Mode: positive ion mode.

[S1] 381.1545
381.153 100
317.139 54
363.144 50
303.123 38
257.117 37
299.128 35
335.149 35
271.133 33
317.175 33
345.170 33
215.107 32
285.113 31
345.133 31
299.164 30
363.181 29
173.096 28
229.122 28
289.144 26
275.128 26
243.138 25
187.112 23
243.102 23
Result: Ion C19H25O8+, likely [M+H]+ of C19H24O8; structure open. Retention 352 s.

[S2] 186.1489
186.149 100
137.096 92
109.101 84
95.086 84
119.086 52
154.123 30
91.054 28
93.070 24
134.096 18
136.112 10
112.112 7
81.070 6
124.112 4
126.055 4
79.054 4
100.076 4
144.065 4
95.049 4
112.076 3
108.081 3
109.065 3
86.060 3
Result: Composition C10H20NO2+; not identified further. Retention 352 s.

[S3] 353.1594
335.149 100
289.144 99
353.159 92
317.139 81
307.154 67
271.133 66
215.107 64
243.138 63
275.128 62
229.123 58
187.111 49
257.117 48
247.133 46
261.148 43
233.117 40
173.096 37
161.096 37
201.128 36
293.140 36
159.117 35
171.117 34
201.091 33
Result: Ion C18H25O7+, likely [M+H]+ of C18H24O7; structure open. Retention 353 s.

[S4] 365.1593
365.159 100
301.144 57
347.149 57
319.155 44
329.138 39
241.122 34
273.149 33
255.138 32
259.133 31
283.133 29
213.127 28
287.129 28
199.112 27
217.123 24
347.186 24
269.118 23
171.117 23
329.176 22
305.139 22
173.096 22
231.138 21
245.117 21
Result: Composition C19H25O7+; not identified further. Retention 354 s.

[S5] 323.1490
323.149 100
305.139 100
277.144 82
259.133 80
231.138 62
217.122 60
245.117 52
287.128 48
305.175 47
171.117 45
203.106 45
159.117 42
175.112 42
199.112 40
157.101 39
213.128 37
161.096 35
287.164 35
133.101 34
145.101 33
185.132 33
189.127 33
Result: Ion C17H23O6+, likely [M+H]+ of C17H22O6; structure open. Retention 354 s.

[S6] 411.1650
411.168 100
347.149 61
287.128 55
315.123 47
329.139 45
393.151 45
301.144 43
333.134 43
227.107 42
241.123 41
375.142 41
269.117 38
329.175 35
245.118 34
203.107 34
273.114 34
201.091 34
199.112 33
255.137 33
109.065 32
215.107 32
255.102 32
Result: Unknown. Retention 358 s.

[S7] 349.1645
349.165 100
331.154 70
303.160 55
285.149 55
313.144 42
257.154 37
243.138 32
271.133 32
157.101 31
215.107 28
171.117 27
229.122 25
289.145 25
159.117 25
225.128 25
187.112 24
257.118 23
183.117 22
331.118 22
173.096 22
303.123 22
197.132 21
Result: Composition C19H25O6+; not identified further. Retention 362 s.

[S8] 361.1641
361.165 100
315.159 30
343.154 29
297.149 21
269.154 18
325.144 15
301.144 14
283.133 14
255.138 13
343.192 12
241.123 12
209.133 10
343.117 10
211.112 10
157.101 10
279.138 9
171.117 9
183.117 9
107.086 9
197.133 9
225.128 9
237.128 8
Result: Composition C20H25O6+; not identified further. Retention 363 s.

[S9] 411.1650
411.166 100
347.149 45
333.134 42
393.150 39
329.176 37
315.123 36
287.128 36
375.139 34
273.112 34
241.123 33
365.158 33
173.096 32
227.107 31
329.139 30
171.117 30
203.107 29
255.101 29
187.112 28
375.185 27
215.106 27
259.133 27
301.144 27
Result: Ion C20H27O9+, likely [M+H]+ of C20H26O9; structure open. Retention 364 s.

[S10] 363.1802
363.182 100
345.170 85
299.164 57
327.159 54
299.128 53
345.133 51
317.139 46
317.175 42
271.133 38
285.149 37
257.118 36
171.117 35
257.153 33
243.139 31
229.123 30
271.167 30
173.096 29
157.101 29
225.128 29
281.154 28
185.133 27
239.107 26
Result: Composition C20H27O6+; not identified further. Retention 364 s.

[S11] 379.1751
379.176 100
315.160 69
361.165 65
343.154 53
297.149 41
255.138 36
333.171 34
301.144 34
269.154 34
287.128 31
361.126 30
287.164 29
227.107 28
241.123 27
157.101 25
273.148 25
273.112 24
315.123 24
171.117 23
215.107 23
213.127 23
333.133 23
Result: Ion C20H27O7+, likely [M+H]+ of C20H26O7; structure open. Retention 366 s.

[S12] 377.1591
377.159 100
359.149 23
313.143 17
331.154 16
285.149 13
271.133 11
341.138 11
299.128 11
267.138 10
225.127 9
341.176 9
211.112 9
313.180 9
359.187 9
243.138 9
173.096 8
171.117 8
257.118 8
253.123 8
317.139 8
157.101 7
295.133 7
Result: Composition C20H25O7+; not identified further. Retention 366 s.

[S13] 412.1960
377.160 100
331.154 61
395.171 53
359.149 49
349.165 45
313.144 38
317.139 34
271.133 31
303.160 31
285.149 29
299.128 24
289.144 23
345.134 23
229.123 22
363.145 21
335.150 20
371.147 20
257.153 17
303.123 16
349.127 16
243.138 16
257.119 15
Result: Ion C20H30NO8+, likely [M+NH4]+ of C20H26O8; structure open. Retention 366 s.

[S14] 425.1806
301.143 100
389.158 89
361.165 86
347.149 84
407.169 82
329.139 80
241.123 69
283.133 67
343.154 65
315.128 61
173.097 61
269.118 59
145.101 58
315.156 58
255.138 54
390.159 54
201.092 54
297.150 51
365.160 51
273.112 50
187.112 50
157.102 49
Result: Ion C21H29O9+, likely [M+H]+ of C21H28O9; structure open. Retention 367 s.

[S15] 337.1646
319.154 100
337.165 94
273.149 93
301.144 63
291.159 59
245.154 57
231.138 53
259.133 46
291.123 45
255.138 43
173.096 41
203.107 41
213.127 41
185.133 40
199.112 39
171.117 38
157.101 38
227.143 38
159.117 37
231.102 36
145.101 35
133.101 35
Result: Ion C18H25O6+, likely [M+H]+ of C18H24O6; structure open. Retention 368 s.

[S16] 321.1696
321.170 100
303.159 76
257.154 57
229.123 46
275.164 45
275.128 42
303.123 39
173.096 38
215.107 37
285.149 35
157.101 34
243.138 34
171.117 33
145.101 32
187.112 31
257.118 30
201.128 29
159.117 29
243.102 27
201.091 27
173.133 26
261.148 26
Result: Ion C18H25O5+, likely [M+H]+ of C18H24O5; structure open. Retention 370 s.

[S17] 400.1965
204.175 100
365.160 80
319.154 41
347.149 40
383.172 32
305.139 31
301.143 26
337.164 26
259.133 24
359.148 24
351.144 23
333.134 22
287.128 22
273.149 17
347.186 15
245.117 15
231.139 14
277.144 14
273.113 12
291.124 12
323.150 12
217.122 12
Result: Composition C19H30NO8+; not identified further. Retention 375 s.

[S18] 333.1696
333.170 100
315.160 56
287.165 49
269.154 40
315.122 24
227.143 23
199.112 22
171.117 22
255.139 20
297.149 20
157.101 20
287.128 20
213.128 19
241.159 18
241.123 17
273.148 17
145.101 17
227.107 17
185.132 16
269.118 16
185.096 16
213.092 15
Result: Composition C19H25O5+; not identified further. Retention 389 s.

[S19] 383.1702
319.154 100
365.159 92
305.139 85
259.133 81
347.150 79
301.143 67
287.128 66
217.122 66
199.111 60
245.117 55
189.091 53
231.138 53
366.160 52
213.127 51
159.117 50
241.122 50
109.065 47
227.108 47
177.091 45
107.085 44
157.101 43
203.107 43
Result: Ion C19H27O8+, likely [M+H]+ of C19H26O8; structure open. Retention 389 s.

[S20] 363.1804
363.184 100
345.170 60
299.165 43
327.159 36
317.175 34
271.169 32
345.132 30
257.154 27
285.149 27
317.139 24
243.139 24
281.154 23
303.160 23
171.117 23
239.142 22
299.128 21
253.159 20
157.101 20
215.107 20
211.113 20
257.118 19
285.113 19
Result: Unknown. Retention 392 s.

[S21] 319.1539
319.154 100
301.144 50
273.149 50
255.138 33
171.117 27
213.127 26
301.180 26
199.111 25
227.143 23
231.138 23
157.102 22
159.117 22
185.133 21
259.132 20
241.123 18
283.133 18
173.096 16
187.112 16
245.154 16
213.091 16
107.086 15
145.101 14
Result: Composition C18H23O5+; not identified further. Retention 395 s.

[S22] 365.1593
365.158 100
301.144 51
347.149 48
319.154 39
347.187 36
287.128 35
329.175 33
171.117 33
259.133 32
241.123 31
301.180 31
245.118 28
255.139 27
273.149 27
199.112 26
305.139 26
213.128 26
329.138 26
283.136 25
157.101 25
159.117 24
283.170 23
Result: Ion C19H25O7+, likely [M+H]+ of C19H24O7; structure open. Retention 397 s.

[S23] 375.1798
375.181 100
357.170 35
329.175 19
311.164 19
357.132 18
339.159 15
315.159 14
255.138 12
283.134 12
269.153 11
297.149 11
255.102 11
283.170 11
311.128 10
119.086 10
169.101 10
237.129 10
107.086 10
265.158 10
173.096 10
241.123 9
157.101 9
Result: Composition C21H27O6+; not identified further. Retention 402 s.

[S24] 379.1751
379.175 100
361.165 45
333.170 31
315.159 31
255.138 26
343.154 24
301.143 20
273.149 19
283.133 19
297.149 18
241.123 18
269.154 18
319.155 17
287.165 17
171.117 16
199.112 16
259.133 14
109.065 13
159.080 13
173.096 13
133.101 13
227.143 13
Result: Ion C20H27O7+, likely [M+H]+ of C20H26O7; structure open. Retention 402 s.

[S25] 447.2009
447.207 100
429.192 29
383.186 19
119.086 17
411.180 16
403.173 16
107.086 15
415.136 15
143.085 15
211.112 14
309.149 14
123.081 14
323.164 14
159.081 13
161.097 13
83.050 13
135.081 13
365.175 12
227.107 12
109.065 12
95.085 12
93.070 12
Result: Ion C24H31O8+, likely [M+H]+ of C24H30O8; structure open. Retention 403 s.

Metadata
Source given for the study: environmental samples
Instrument: Q Exactive
Preparation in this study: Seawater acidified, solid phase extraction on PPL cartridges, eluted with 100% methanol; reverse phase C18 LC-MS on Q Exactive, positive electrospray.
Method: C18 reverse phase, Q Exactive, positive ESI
Extract: solid phase extraction (PPL), methanol
Material: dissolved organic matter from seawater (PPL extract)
Data set: Lab ETNP 2017 and 2018
Keywords: DOM, marine metabolomes
